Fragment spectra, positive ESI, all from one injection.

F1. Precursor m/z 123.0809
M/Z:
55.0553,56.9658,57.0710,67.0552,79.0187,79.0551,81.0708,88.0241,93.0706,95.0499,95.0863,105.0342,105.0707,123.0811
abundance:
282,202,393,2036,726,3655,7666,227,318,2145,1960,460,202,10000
Fragment formulas: 95.0499 C6H7O+, 81.0708 C6H9+, 79.0551 C6H7+. Composition C8H11O+; not identified further. Confidence 1.00. Retention time: 864 s.

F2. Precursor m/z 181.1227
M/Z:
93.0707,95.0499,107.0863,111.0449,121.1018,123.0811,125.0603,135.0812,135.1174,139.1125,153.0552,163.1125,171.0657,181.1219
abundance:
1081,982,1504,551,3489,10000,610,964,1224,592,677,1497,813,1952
Fragments: 163.1125 C11H15O+, 135.1174 C10H15+, 123.0811 C8H11O+, 121.1018 C9H13+, 107.0863 C8H11+, 93.0707 C7H9+. Composition C11H17O2+; not identified further. Confidence 1.00. Retention time: 864 s.

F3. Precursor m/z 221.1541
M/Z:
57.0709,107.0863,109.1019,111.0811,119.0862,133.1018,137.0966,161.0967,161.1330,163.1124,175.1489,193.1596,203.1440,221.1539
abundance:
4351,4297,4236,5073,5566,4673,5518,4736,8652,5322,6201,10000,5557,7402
Main product ions: 193.1596 C13H21O+, 175.1489 C13H19+, 161.1330 C12H17+, 119.0862 C9H11+. Composition C14H21O2+; not identified further. Confidence 1.00. Retention time: 864 s.

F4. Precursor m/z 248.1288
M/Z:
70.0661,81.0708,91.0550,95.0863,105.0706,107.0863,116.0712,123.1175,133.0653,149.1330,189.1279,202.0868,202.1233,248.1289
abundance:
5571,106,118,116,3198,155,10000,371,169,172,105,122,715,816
Fragments: 116.0712 C5H10NO2+, 105.0706 C8H9+, 70.0661 C4H8N+. [M+H]+ of C14H17NO3; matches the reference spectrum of O=C(O)C1CCCN1C(=O)CCc1ccccc1. Isomers are not excluded. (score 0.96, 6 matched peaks). Retention time: 864 s.

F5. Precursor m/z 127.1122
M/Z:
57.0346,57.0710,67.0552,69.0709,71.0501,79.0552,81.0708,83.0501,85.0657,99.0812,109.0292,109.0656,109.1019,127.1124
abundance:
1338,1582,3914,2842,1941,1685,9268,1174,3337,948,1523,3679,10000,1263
Fragment formulas: 109.1019 C8H13+, 85.0657 C5H9O+, 81.0708 C6H9+, 71.0501 C4H7O+, 69.0709 C5H9+, 67.0552 C5H7+. Composition C8H15O+; not identified further. Confidence 1.00. Retention time: 865 s.

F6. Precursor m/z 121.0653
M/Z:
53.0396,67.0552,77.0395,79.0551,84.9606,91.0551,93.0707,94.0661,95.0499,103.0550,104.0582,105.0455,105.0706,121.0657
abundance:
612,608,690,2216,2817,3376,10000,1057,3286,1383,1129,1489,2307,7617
Main product ions: 93.0707 C7H9+, 91.0551 C7H7+. Composition C8H9O+; not identified further. Confidence 1.00. Retention time: 865 s.

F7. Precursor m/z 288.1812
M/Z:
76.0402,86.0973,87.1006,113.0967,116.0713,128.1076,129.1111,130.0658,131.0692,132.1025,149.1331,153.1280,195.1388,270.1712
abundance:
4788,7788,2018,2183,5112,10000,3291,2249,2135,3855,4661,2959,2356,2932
Peaks explained: 149.1331 C11H17+, 132.1025 C6H14NO2+, 128.1076 C7H14NO+, 116.0713 C5H10NO2+, 86.0973 C5H12N+, 76.0402 C2H6NO2+. Ion C14H26NO5+, likely [M+H]+ of C14H25NO5; structure open. Class: Carboxylic acids and derivatives. Confidence 0.96. Retention time: 866 s.

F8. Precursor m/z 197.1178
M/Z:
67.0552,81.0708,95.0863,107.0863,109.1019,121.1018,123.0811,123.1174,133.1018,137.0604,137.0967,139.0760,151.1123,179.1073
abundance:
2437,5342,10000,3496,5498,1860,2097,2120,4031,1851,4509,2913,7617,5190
Composition C11H17O3+; not identified further. Confidence 1.00. Retention time: 866 s.

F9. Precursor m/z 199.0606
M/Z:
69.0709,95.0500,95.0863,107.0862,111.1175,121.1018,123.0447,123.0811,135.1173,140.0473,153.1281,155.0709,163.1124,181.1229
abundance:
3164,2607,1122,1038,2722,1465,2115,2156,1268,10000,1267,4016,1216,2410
Peaks explained: 155.0709 C8H11O3+, 123.0447 C7H7O2+, 95.0500 C6H7O+, 69.0709 C5H9+. Ion C9H11O5+, likely [M+H]+ of C9H10O5; structure open. Confidence 0.99. Retention time: 866 s.
Candidates for C9H10O5 [M+H]+, with the chance of each: Syringic acid, COc1cc(C(=O)O)cc(OC)c1O: 0.28; 3-Hydroxy-4,5-dimethoxybenzoic acid, COc1cc(C(=O)O)cc(O)c1OC: 0.13; something else: 0.59

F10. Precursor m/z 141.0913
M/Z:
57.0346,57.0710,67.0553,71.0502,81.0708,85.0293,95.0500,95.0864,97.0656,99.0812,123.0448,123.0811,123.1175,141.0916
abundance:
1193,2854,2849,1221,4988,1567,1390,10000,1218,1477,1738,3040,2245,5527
Ion C8H13O2+, likely [M+H]+ of C8H12O2; structure open. Confidence 0.70. Retention time: 868 s.

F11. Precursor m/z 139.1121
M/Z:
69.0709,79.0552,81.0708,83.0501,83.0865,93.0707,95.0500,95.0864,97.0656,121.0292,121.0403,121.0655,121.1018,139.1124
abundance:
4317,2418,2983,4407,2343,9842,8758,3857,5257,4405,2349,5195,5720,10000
Assigned ions: 121.1018 C9H13+, 95.0500 C6H7O+, 93.0707 C7H9+. Composition C9H15O+; not identified further. Confidence 1.00. Retention time: 868 s.

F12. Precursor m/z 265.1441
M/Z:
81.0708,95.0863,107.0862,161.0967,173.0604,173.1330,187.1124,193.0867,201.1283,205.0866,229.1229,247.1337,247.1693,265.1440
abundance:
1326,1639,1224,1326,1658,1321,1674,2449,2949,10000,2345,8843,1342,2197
Fragment formulas: 247.1337 C15H19O3+, 229.1229 C15H17O2+, 205.0866 C12H13O3+, 201.1283 C14H17O+, 193.0867 C11H13O3+, 187.1124 C13H15O+. Ion C15H21O4+, likely [M+H]+ of C15H20O4; structure open. Confidence 0.84. Retention time: 868 s.
Candidates for C15H20O4 [M+H]+, with the chance of each: C=C1C(=O)OCC1CC=C(C)CC1CC(C)C(=O)O1: 0.35; Cc1cc2c(cc1O)C1(C)OC1CC(C(C)(C)O)O2: 0.03; something else: 0.62

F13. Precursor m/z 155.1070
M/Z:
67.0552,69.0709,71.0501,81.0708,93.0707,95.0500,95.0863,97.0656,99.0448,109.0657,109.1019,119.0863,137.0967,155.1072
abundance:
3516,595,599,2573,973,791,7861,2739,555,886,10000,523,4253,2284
Peaks explained: 137.0967 C9H13O+, 109.1019 C8H13+, 95.0863 C7H11+, 67.0552 C5H7+. Composition C9H15O2+; not identified further. Confidence 1.00. Retention time: 869 s.

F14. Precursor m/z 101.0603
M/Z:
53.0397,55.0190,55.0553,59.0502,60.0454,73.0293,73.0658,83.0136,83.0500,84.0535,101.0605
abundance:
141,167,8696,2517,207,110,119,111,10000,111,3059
Assigned ions: 83.0500 C5H7O+, 59.0502 C3H7O+, 55.0553 C4H7+. Composition C5H9O2+; not identified further. Class: Lactones. Confidence 1.00. Retention time: 869 s.

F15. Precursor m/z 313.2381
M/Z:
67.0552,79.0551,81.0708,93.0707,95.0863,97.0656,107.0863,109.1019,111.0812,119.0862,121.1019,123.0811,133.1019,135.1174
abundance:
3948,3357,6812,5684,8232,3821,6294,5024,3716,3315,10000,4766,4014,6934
Fragments: 135.1174 C10H15+, 121.1019 C9H13+, 107.0863 C8H11+, 95.0863 C7H11+, 93.0707 C7H9+, 81.0708 C6H9+. Level 3: related to FA 18:2;O, with +O (+15.9949 Da). 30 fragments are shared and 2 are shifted. Likely C18H32O4, observed as [M+H]+. The link is tentative. Retention time: 869 s.

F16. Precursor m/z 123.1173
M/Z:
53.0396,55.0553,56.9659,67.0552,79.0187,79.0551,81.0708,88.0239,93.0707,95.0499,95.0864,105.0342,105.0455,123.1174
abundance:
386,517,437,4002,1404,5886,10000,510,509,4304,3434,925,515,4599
Composition C9H15+; not identified further. Confidence 1.00. Retention time: 869 s.

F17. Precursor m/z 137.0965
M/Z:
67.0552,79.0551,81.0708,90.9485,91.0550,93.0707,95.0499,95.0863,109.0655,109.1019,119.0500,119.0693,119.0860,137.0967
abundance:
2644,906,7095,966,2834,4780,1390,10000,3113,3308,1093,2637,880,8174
Main product ions: 109.1019 C8H13+, 95.0863 C7H11+, 93.0707 C7H9+, 81.0708 C6H9+. Composition C9H13O+; not identified further. Confidence 1.00. Possibly an in-source product of F13. Retention time: 870 s.

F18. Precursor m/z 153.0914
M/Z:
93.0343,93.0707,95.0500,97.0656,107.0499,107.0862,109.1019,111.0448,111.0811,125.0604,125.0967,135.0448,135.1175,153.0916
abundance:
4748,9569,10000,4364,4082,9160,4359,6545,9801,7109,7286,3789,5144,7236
Fragments: 111.0811 C7H11O+, 95.0500 C6H7O+. Composition C9H13O2+; not identified further. Confidence 1.00. Retention time: 870 s.

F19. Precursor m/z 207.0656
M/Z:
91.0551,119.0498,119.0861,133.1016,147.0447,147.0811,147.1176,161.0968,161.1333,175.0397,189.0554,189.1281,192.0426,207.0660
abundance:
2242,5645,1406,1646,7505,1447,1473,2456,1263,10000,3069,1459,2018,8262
Fragments: 175.0397 C10H7O3+, 147.0447 C9H7O2+. Precursor ion composition C11H11O4+; no structure assigned. Retention time: 871 s.

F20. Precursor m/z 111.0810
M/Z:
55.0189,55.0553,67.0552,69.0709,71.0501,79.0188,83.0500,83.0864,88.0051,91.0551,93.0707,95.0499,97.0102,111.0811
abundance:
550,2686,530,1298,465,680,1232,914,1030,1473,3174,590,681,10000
Fragments: 93.0707 C7H9+, 69.0709 C5H9+, 55.0553 C4H7+. Composition C7H11O+; not identified further. Confidence 0.93. Retention time: 871 s.

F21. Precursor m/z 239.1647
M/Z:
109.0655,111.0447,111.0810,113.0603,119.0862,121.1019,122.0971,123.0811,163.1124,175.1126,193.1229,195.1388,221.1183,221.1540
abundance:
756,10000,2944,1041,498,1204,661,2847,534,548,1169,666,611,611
Fragment formulas: 123.0811 C8H11O+, 111.0810 C7H11O+, 111.0447 C6H7O2+. Composition C14H23O3+; not identified further. Confidence 1.00. Retention time: 871 s.

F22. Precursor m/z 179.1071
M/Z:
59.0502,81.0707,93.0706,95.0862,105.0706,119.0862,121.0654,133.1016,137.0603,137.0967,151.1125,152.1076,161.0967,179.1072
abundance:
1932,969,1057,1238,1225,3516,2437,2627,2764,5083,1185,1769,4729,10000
Fragment formulas: 161.0967 C11H13O+, 137.0967 C9H13O+, 137.0603 C8H9O2+, 133.1016 C10H13+, 121.0654 C8H9O+, 119.0862 C9H11+. Composition C11H15O2+; not identified further. Confidence 1.00. Retention time: 871 s.

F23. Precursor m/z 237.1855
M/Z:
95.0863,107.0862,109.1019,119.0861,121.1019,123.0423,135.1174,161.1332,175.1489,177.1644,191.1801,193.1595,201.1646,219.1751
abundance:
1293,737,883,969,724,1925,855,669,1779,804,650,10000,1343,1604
Fragments: 219.1751 C15H23O+, 193.1595 C13H21O+, 175.1489 C13H19+. Composition C15H25O2+; not identified further. Confidence 1.00. Retention time: 872 s.

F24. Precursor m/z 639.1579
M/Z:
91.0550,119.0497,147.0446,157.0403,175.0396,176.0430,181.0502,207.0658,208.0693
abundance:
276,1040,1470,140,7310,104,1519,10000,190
Assigned ions: 207.0658 C11H11O4+, 181.0502 C9H9O4+, 175.0396 C10H7O3+, 147.0446 C9H7O2+. Composition C28H31O17+; not identified further. Class: Organooxygen compounds. Confidence 0.99. Retention time: 872 s.

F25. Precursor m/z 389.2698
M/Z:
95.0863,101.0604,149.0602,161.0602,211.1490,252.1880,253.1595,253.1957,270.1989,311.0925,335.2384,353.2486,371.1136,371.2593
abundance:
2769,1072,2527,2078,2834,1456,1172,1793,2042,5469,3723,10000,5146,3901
Fragment formulas: 371.2593 C24H35O3+, 353.2486 C24H33O2+, 335.2384 C24H31O+. Composition C24H37O4+; not identified further. Class: Steroids and steroid derivatives. Confidence 0.99. Retention time: 873 s.

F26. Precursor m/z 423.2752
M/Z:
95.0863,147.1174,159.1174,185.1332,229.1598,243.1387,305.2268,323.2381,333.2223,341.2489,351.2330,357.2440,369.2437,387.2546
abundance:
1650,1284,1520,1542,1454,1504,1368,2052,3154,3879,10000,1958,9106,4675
Fragment formulas: 387.2546 C24H35O4+, 369.2437 C24H33O3+, 351.2330 C24H31O2+, 341.2489 C23H33O2+. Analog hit: 3a-7,12-diketo-cholanic-acid | CC(CCC(=O)O)C1CCC2C3C(=O)CC4CC(O)CCC4(C)C3CC(=O)C12C | [M+H]+ | delta +18.0106 | +H2O. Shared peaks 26, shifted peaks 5. Ion formula C24H39O6+. The link is tentative. Retention time: 873 s.

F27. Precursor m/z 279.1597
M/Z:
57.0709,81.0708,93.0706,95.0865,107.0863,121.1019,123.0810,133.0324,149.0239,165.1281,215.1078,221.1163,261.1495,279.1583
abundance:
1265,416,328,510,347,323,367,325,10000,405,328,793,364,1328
Fragments: 165.1281 C11H17O+, 149.0239 C8H5O3+, 95.0865 C7H11+, 81.0708 C6H9+, 57.0709 C4H9+. Ion C16H23O4+, likely [M+H]+ of C16H22O4; structure open. Class: Benzene and substituted derivatives. Confidence 1.00. Retention time: 873 s.
Candidates for C16H22O4 [M+H]+, with the chance of each: Dibutyl phthalate, CCCCOC(=O)c1ccccc1C(=O)OCCCC: 0.30; Diisobutyl phthalate, CC(C)COC(=O)c1ccccc1C(=O)OCC(C)C: 0.12; Dibutyl terephthalate, CCCCOC(=O)c1ccc(C(=O)OCCCC)cc1: 0.07; MEHP, CCCCC(CC)COC(=O)c1ccccc1C(=O)O: 0.04; bis(2-methylpropyl) benzene-1,4-dicarboxylate, CC(C)COC(=O)c1ccc(C(=O)OCC(C)C)cc1: 0.03; something else: 0.44

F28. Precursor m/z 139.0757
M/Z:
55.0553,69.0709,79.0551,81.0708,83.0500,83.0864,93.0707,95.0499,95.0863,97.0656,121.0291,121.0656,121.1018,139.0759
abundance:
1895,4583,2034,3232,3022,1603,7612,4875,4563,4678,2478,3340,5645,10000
Assigned ions: 95.0499 C6H7O+, 93.0707 C7H9+. Ion C8H11O2+, likely [M+H]+ of C8H10O2; structure open. Confidence 0.96. Retention time: 874 s.

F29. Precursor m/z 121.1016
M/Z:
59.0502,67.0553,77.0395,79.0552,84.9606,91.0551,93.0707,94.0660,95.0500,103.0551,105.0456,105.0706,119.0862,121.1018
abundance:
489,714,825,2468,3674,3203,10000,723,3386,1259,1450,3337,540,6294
Assigned ions: 105.0706 C8H9+, 93.0707 C7H9+, 91.0551 C7H7+. Composition C9H13+; not identified further. Confidence 1.00. Retention time: 874 s.
Candidates for C9H14O [M+H-H2O]+, with the chance of each: 2-methylocta-3,5,7-trien-2-ol, C=CC=CC=CC(C)(C)O: 0.13; nona-3,5,7-trien-2-ol, CC=CC=CC=CC(C)O: 0.09; 2,6-dimethylhept-5-en-3-yn-2-ol, CC(C)=CC#CC(C)(C)O: 0.04; something else: 0.74

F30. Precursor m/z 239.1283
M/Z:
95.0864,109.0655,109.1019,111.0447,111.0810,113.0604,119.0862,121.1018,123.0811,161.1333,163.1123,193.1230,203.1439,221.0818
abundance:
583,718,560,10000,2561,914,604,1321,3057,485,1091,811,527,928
Assigned ions: 123.0811 C8H11O+, 121.1018 C9H13+, 111.0810 C7H11O+, 111.0447 C6H7O2+. Composition C13H19O4+; not identified further. Confidence 0.96. Retention time: 875 s.

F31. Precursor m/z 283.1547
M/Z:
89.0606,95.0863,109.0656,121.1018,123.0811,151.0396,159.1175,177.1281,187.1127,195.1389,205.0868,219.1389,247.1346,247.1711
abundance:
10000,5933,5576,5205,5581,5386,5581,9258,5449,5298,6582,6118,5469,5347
Peaks explained: 219.1389 C14H19O2+, 205.0868 C12H13O3+, 177.1281 C12H17O+, 89.0606 C4H9O2+. Composition C15H23O5+; not identified further. Confidence 1.00. Retention time: 875 s.

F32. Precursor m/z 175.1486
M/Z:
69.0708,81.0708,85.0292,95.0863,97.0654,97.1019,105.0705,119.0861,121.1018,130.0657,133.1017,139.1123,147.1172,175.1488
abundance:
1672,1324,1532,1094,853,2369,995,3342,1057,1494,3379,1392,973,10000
Composition C13H19+; not identified further. Confidence 1.00. Retention time: 875 s.

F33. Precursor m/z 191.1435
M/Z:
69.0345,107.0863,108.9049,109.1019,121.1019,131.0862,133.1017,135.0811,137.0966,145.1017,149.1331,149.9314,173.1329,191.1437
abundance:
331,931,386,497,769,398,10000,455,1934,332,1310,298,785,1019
Main product ions: 149.1331 C11H17+, 137.0966 C9H13O+, 133.1017 C10H13+. Composition C13H19O+; not identified further. Confidence 1.00. Retention time: 876 s.

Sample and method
Species: Mus musculus
Acquired on: Q-Exactive
Study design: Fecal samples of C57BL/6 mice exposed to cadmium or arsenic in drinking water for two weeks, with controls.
Sample metadata: medium: drinking water; material: feces; method: nanoLC Q-Exactive positive DDA; time: 2 weeks exposure; strain: C57BL/6
Title: Fecal samples of mice exposed to heavy metals
Keywords: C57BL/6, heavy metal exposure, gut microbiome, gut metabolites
